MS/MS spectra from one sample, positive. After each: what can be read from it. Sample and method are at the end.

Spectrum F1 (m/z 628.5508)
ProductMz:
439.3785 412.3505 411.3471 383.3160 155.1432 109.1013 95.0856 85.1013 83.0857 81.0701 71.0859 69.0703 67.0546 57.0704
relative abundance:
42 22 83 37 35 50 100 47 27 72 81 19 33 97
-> [M+NH4]+ of TG 34:0, C37H70O6 (rule-based lipid annotation). Retention 5.9 min.
Fragment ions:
- 57.0704: C4H9+
- 67.0546: C5H7+
- 69.0703: C5H9+
- 71.0859: C5H11+
- 81.0701: C6H9+
- 83.0857: C6H11+
- 85.1013: C6H13+
- 95.0856: C7H11+
- 109.1013: C8H13+
- 155.1432: C10H19O+
- 383.3160: C23H43O4+
- 411.3471: C25H47O4+
- 439.3785: C27H51O4+

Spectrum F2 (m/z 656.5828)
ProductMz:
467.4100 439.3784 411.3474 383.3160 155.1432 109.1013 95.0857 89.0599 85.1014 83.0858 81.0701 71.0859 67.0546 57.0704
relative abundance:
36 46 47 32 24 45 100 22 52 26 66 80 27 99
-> triacylglycerol; TG 36:0; C39H74O6; [M+NH4]+. Retention 5.9 min.
Fragment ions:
- 57.0704: C4H9+
- 67.0546: C5H7+
- 71.0859: C5H11+
- 81.0701: C6H9+
- 83.0858: C6H11+
- 85.1014: C6H13+
- 95.0857: C7H11+
- 109.1013: C8H13+
- 155.1432: C10H19O+
- 383.3160: C23H43O4+
- 411.3474: C25H47O4+
- 439.3784: C27H51O4+
- 467.4100: C29H55O4+

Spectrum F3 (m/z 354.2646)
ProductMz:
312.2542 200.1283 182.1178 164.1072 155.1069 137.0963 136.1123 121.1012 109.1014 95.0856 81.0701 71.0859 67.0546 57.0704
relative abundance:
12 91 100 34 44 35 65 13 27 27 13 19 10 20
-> Ion formula C20H36NO4+; adduct and structure open. Estimated probability 1.00. Retention 5.9 min.
Fragment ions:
- 57.0704: C4H9+
- 67.0546: C5H7+
- 71.0859: C5H11+
- 81.0701: C6H9+
- 95.0856: C7H11+
- 109.1014: C8H13+
- 121.1012: C9H13+
- 136.1123: C9H14N+
- 137.0963: C9H13O+
- 155.1069: C9H15O2+
- 164.1072: C10H14NO+
- 182.1178: C10H16NO2+
- 200.1283: C10H18NO3+
- 312.2542: C18H34NO3+

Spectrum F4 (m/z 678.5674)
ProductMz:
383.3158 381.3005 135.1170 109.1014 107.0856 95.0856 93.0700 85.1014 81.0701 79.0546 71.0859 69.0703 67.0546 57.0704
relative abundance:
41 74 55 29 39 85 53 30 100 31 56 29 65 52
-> triacylglycerol; TG 38:3; C41H72O6; [M+NH4]+. Retention 6.0 min.
Fragment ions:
- 57.0704: C4H9+
- 67.0546: C5H7+
- 69.0703: C5H9+
- 71.0859: C5H11+
- 79.0546: C6H7+
- 81.0701: C6H9+
- 85.1014: C6H13+
- 93.0700: C7H9+
- 95.0856: C7H11+
- 107.0856: C8H11+
- 109.1014: C8H13+
- 135.1170: C10H15+
- 381.3005: C23H41O4+
- 383.3158: C23H43O4+

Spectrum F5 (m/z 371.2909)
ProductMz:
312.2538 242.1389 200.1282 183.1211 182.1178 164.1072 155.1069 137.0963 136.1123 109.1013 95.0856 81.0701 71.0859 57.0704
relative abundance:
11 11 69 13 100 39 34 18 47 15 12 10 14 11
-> Ion formula C20H39N2O4+; adduct and structure open. Class: Fatty Acyls. Estimated probability 1.00. Retention 6.0 min.
Fragment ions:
- 57.0704: C4H9+
- 71.0859: C5H11+
- 81.0701: C6H9+
- 95.0856: C7H11+
- 109.1013: C8H13+
- 136.1123: C9H14N+
- 137.0963: C9H13O+
- 155.1069: C9H15O2+
- 164.1072: C10H14NO+
- 182.1178: C10H16NO2+
- 200.1282: C10H18NO3+
- 242.1389: C12H20NO4+
- 312.2538: C18H34NO3+

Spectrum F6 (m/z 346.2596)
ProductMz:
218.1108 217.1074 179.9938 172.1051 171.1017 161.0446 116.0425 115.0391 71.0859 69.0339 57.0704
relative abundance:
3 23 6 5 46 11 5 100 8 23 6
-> Ion formula C18H36NO5+; adduct and structure open. Estimated probability 0.98. Retention 6.0 min.
Fragment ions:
- 57.0704: C4H9+
- 69.0339: C4H5O+
- 71.0859: C5H11+
- 115.0391: C5H7O3+
- 161.0446: C6H9O5+
- 171.1017: C9H15O3+
- 217.1074: C10H17O5+

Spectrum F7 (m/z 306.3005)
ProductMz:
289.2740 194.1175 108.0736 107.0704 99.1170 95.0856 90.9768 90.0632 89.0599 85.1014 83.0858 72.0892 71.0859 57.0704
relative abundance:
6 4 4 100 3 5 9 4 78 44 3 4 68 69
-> Ion C17H40NO3+, likely [M+NH4]+ of C17H36O3; structure open. Class: Organooxygen compounds. Estimated probability 0.98. Retention 6.1 min.
Fragment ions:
- 57.0704: C4H9+
- 71.0859: C5H11+
- 85.1014: C6H13+
- 95.0856: C7H11+
- 107.0704: C4H11O3+
- 289.2740: C17H37O3+
Ranked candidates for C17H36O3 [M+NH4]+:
- 2-(2-tridecoxyethoxy)ethanol, CCCCCCCCCCCCCOCCOCCO: 0.17
- not listed: 0.83

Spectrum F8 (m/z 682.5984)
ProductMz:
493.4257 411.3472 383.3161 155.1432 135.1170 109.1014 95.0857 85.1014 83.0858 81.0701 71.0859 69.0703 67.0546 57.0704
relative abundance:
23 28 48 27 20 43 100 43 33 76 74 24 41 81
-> triacylglycerol; TG 38:1; C41H76O6; [M+NH4]+. Retention 6.1 min.
Fragment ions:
- 57.0704: C4H9+
- 67.0546: C5H7+
- 69.0703: C5H9+
- 71.0859: C5H11+
- 81.0701: C6H9+
- 83.0858: C6H11+
- 85.1014: C6H13+
- 95.0857: C7H11+
- 109.1014: C8H13+
- 135.1170: C10H15+
- 155.1432: C10H19O+
- 383.3161: C23H43O4+
- 411.3472: C25H47O4+
- 493.4257: C31H57O4+

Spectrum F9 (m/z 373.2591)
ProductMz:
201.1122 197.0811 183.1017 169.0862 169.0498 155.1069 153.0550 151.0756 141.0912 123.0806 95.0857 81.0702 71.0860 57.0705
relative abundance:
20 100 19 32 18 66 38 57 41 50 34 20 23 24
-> Ion C20H37O6+, likely [M+H]+ of C20H36O6; structure open. Estimated probability 0.97. Retention 6.1 min.
Fragment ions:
- 57.0705: C4H9+
- 71.0860: C5H11+
- 81.0702: C6H9+
- 95.0857: C7H11+
- 123.0806: C8H11O+
- 141.0912: C8H13O2+
- 151.0756: C9H11O2+
- 153.0550: C8H9O3+
- 155.1069: C9H15O2+
- 169.0498: C8H9O4+
- 169.0862: C9H13O3+
- 183.1017: C10H15O3+
- 197.0811: C10H13O4+
- 201.1122: C10H17O4+

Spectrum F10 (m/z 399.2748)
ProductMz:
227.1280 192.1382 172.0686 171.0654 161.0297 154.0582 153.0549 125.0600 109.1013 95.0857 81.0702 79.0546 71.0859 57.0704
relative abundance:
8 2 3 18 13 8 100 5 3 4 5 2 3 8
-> Ion formula C22H39O6+; adduct and structure open. This ion alone may not settle the call. Estimated probability 0.90. Retention 6.2 min.
Fragment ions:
- 57.0704: C4H9+
- 81.0702: C6H9+
- 125.0600: C7H9O2+
- 153.0549: C8H9O3+
- 171.0654: C8H11O4+
- 227.1280: C12H19O4+

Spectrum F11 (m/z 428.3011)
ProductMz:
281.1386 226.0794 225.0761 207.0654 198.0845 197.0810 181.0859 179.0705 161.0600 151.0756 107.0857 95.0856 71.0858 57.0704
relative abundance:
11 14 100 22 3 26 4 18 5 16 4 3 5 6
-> Ion C23H42NO6+, likely [M+NH4]+ of C23H38O6; structure open. Estimated probability 0.96. Retention 6.2 min.
Fragment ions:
- 57.0704: C4H9+
- 71.0858: C5H11+
- 151.0756: C9H11O2+
- 161.0600: C10H9O2+
- 179.0705: C10H11O3+
- 197.0810: C10H13O4+
- 207.0654: C11H11O4+
- 225.0761: C11H13O5+

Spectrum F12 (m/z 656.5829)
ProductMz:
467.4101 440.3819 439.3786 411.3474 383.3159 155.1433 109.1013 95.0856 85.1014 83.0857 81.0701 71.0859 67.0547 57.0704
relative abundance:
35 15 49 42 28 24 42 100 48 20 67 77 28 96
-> [M+NH4]+ of TG 36:0, C39H74O6 (rule-based lipid annotation). Retention 6.3 min.
Fragment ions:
- 57.0704: C4H9+
- 67.0547: C5H7+
- 71.0859: C5H11+
- 81.0701: C6H9+
- 83.0857: C6H11+
- 85.1014: C6H13+
- 95.0856: C7H11+
- 109.1013: C8H13+
- 155.1433: C10H19O+
- 383.3159: C23H43O4+
- 411.3474: C25H47O4+
- 439.3786: C27H51O4+
- 467.4101: C29H55O4+

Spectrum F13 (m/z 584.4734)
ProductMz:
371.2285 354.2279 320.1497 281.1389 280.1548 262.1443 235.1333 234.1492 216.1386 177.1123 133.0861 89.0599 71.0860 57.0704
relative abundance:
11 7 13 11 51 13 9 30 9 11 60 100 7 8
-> Ion formula C30H66NO9+; adduct and structure open. Class: Organooxygen compounds. Estimated probability 0.93. Retention 6.3 min.
Fragment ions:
- 57.0704: C4H9+
- 71.0860: C5H11+
- 89.0599: C4H9O2+
- 133.0861: C6H13O3+
- 177.1123: C8H17O4+
- 216.1386: C14H18NO+
- 234.1492: C14H20NO2+
- 235.1333: C14H19O3+
- 371.2285: C16H35O9+

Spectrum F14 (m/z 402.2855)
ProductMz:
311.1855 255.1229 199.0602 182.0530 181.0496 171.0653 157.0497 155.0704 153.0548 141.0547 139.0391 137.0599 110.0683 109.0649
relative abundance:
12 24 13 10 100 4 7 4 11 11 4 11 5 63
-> Ion C21H40NO6+, likely [M+NH4]+ of C21H36O6; structure open. Estimated probability 0.97. Retention 6.3 min.
Fragment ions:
- 109.0649: C7H9O+
- 137.0599: C8H9O2+
- 139.0391: C7H7O3+
- 141.0547: C7H9O3+
- 153.0548: C8H9O3+
- 155.0704: C8H11O3+
- 157.0497: C7H9O4+
- 181.0496: C9H9O4+
- 199.0602: C9H11O5+
Ranked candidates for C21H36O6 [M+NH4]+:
- tributyl cyclohexane-1,2,4-tricarboxylate, CCCCOC(=O)C1CCC(C(=O)OCCCC)C(C(=O)OCCCC)C1: 0.22
- tributyl cyclohexane-1,2,3-tricarboxylate, CCCCOC(=O)C1CCCC(C(=O)OCCCC)C1C(=O)OCCCC: 0.13
- tributyl cyclohexane-1,3,5-tricarboxylate, CCCCOC(=O)C1CC(C(=O)OCCCC)CC(C(=O)OCCCC)C1: 0.11
- tris(2-methylpropyl) cyclohexane-1,2,3-tricarboxylate, CC(C)COC(=O)C1CCCC(C(=O)OCC(C)C)C1C(=O)OCC(C)C: 0.09
- tris(2-methylpropyl) cyclohexane-1,3,5-tricarboxylate, CC(C)COC(=O)C1CC(C(=O)OCC(C)C)CC(C(=O)OCC(C)C)C1: 0.07
- not listed: 0.38

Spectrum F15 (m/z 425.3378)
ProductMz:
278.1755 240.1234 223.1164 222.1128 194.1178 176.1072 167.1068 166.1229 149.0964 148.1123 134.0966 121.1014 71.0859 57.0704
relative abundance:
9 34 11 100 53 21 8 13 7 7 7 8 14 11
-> Ion C24H45N2O4+, likely [M+NH4]+ of C24H41NO4; structure open. Estimated probability 0.94. Retention 6.3 min.
Fragment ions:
- 57.0704: C4H9+
- 71.0859: C5H11+
- 121.1014: C9H13+
- 134.0966: C9H12N+
- 148.1123: C10H14N+
- 149.0964: C10H13O+
- 166.1229: C10H16NO+
- 167.1068: C10H15O2+
- 176.1072: C11H14NO+
- 194.1178: C11H16NO2+
- 222.1128: C12H16NO3+
- 240.1234: C12H18NO4+

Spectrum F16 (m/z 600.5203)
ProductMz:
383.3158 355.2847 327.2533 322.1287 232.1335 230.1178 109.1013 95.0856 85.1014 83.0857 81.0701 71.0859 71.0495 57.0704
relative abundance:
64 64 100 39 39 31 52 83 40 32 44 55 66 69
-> Ion formula C35H70NO6+; adduct and structure open. Class: Glycerolipids. Estimated probability 1.00. Retention 6.4 min.
Fragment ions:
- 57.0704: C4H9+
- 71.0495: C4H7O+
- 71.0859: C5H11+
- 81.0701: C6H9+
- 83.0857: C6H11+
- 85.1014: C6H13+
- 95.0856: C7H11+
- 109.1013: C8H13+
- 232.1335: C14H18NO2+
- 327.2533: C19H35O4+
- 355.2847: C21H39O4+
- 383.3158: C23H43O4+

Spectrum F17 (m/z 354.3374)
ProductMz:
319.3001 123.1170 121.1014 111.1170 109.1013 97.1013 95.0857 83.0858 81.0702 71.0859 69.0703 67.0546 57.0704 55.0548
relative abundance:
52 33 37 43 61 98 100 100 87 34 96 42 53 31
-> Ion formula C22H44NO2+; adduct and structure open. Estimated probability 1.00. Retention 6.5 min.
Fragment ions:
- 55.0548: C4H7+
- 57.0704: C4H9+
- 67.0546: C5H7+
- 69.0703: C5H9+
- 71.0859: C5H11+
- 81.0702: C6H9+
- 83.0858: C6H11+
- 95.0857: C7H11+
- 97.1013: C7H13+
- 109.1013: C8H13+
- 111.1170: C8H15+
- 121.1014: C9H13+
- 123.1170: C9H15+
- 319.3001: C22H39O+

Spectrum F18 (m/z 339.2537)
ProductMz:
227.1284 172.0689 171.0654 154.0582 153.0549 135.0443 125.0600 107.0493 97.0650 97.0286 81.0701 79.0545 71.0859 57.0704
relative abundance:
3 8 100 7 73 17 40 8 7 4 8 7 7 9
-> Ion C20H35O4+, likely [M+H]+ of C20H34O4; structure open. Estimated probability 0.96. Retention 6.5 min.
Fragment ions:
- 57.0704: C4H9+
- 71.0859: C5H11+
- 79.0545: C6H7+
- 81.0701: C6H9+
- 97.0650: C6H9O+
- 107.0493: C7H7O+
- 125.0600: C7H9O2+
- 135.0443: C8H7O2+
- 153.0549: C8H9O3+
- 171.0654: C8H11O4+

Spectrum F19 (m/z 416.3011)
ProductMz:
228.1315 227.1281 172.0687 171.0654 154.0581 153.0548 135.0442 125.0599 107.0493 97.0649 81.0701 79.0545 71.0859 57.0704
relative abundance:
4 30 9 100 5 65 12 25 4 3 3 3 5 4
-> Ion formula C22H42NO6+; adduct and structure open. Class: Carboxylic acids and derivatives. Estimated probability 0.94. Retention 6.5 min.
Fragment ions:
- 57.0704: C4H9+
- 71.0859: C5H11+
- 125.0599: C7H9O2+
- 135.0442: C8H7O2+
- 153.0548: C8H9O3+
- 171.0654: C8H11O4+
- 227.1281: C12H19O4+

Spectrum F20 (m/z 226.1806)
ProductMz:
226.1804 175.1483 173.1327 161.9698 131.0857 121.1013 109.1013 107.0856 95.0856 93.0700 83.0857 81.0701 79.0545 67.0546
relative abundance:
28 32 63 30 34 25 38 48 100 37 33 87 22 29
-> Ion formula C13H24NO2+; adduct and structure open. Estimated probability 1.00. Retention 6.6 min.
Fragment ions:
- 67.0546: C5H7+
- 79.0545: C6H7+
- 81.0701: C6H9+
- 83.0857: C6H11+
- 93.0700: C7H9+
- 95.0856: C7H11+
- 107.0856: C8H11+
- 109.1013: C8H13+
- 121.1013: C9H13+
- 131.0857: C10H11+
- 173.1327: C13H17+
- 226.1804: C13H24NO2+ (precursor)

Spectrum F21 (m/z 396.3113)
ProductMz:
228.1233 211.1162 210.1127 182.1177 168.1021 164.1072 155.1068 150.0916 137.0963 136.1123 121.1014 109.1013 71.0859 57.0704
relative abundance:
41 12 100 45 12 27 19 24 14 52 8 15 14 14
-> Ion formula C23H42NO4+; adduct and structure open. Class: Fatty Acyls. Estimated probability 0.97. Retention 6.6 min.
Fragment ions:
- 57.0704: C4H9+
- 71.0859: C5H11+
- 109.1013: C8H13+
- 121.1014: C9H13+
- 136.1123: C9H14N+
- 137.0963: C9H13O+
- 150.0916: C9H12NO+
- 155.1068: C9H15O2+
- 164.1072: C10H14NO+
- 168.1021: C9H14NO2+
- 182.1177: C10H16NO2+
- 210.1127: C11H16NO3+
- 228.1233: C11H18NO4+

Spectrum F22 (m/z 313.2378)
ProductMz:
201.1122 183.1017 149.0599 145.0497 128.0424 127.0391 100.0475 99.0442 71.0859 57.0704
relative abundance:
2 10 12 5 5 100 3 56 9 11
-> Ion C18H33O4+, likely [M+H]+ of C18H32O4; structure open. Class: Fatty Acyls. Estimated probability 0.92. Retention 6.6 min.
Fragment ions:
- 57.0704: C4H9+
- 71.0859: C5H11+
- 99.0442: C5H7O2+
- 127.0391: C6H7O3+
- 145.0497: C6H9O4+
- 149.0599: C9H9O2+
- 183.1017: C10H15O3+

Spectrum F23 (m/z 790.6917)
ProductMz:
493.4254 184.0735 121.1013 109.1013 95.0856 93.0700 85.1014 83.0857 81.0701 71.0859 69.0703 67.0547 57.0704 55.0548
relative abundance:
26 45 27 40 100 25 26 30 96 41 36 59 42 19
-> Level 4: C49H92NO6+. Retention 6.6 min.
Fragment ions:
- 55.0548: C4H7+
- 57.0704: C4H9+
- 67.0547: C5H7+
- 69.0703: C5H9+
- 71.0859: C5H11+
- 81.0701: C6H9+
- 83.0857: C6H11+
- 85.1014: C6H13+
- 93.0700: C7H9+
- 95.0856: C7H11+
- 109.1013: C8H13+
- 121.1013: C9H13+
- 184.0735: C9H12O4+•
- 493.4254: C31H57O4+

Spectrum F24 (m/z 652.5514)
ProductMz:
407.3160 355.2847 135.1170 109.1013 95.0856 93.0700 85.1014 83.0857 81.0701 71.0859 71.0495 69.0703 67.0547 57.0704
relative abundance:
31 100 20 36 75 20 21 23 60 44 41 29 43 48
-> Ion C39H74NO6+, likely [M+NH4]+ of C39H70O6; structure open. Class: Glycerolipids. Estimated probability 0.92. Retention 6.6 min.
Fragment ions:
- 57.0704: C4H9+
- 67.0547: C5H7+
- 69.0703: C5H9+
- 71.0495: C4H7O+
- 71.0859: C5H11+
- 81.0701: C6H9+
- 83.0857: C6H11+
- 85.1014: C6H13+
- 93.0700: C7H9+
- 95.0856: C7H11+
- 109.1013: C8H13+
- 135.1170: C10H15+
- 355.2847: C21H39O4+
- 407.3160: C25H43O4+

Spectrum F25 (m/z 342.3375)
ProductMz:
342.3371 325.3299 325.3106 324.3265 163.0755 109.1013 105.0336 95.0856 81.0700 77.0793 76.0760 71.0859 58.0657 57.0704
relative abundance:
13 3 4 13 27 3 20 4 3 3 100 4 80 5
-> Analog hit: Lauric isopropanolamide | CCCCCCCCCCCC(=O)NCC(C)O | [M+H]+ | delta +84.0939 | +C6H12. 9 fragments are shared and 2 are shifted. Formula C21H43NO2, [M+H]+. Reads as C6H12 more (longer chain). The scaffold is a hypothesis. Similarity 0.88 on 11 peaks. Retention 6.6 min.
Fragment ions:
- 57.0704: C4H9+
- 58.0657: C3H8N+
- 71.0859: C5H11+
- 76.0760: C3H10NO+
- 81.0700: C6H9+
- 95.0856: C7H11+
- 109.1013: C8H13+
- 324.3265: C21H42NO+
- 325.3106: C21H41O2+
- 342.3371: C21H44NO2+ (precursor)

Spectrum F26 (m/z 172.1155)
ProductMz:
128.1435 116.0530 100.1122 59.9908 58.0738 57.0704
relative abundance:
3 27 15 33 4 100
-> Ion C9H18NS+, likely [M+H]+ of C9H17NS; structure open. Class: Isothiocyanates. Estimated probability 0.98. Retention 6.7 min.
Fragment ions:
- 57.0704: C4H9+
- 59.9908: CH2NS+
- 100.1122: C6H14N+
- 116.0530: C5H10NS+
Ranked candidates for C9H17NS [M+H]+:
- 2-isothiocyanato-2,4,4-trimethylpentane, CC(C)(C)CC(C)(C)N=C=S: 0.11
- CC(C)CCCCCN=C=S (in silico): 0.05
- 1-isothiocyanato-2,4,4-trimethylpentane, CC(CN=C=S)CC(C)(C)C: 0.05
- not listed: 0.79

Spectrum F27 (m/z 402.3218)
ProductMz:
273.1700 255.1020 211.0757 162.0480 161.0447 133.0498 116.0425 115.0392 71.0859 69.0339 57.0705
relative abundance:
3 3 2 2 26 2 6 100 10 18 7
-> Ion formula C22H44NO5+; adduct and structure open. Estimated probability 1.00. Retention 6.7 min.
Fragment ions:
- 57.0705: C4H9+
- 69.0339: C4H5O+
- 71.0859: C5H11+
- 115.0392: C5H7O3+
- 161.0447: C6H9O5+

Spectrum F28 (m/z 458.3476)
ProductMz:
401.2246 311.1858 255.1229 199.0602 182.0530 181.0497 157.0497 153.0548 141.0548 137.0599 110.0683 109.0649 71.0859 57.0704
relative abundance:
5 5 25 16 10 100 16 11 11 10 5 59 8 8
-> Ion formula C25H48NO6+; adduct and structure open. Estimated probability 0.94. Retention 6.8 min.
Fragment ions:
- 57.0704: C4H9+
- 71.0859: C5H11+
- 109.0649: C7H9O+
- 137.0599: C8H9O2+
- 141.0548: C7H9O3+
- 153.0548: C8H9O3+
- 157.0497: C7H9O4+
- 181.0497: C9H9O4+
- 199.0602: C9H11O5+

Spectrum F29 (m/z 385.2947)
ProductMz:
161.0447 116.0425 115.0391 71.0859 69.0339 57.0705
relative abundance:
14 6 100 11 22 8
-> Ion C22H41O5+, likely [M+H]+ of C22H40O5; structure open. Class: Fatty Acyls. Estimated probability 0.94. Retention 6.8 min.
Fragment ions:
- 57.0705: C4H9+
- 69.0339: C4H5O+
- 71.0859: C5H11+
- 115.0391: C5H7O3+
- 161.0447: C6H9O5+

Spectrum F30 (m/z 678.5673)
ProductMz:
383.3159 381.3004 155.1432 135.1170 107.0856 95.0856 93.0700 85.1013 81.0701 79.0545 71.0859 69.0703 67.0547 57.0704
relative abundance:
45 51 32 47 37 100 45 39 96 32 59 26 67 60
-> Ion formula C39H77NNaO6+; adduct and structure open. This ion alone may not settle the call. Estimated probability 0.94. Retention 6.9 min.
Fragment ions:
- 57.0704: C4H9+
- 67.0547: C5H7+
- 69.0703: C5H9+
- 71.0859: C5H11+
- 79.0545: C6H7+
- 81.0701: C6H9+
- 85.1013: C6H13+
- 93.0700: C7H9+
- 95.0856: C7H11+
- 107.0856: C8H11+
- 135.1170: C10H15+
- 155.1432: C10H19O+
- 381.3004: C23H41O4+
- 383.3159: C23H43O4+

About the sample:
Sample origin: Mus musculus
Instrument: Q Exactive
Sample: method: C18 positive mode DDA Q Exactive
Data set: Maternal Infant Mouse Antibiotics
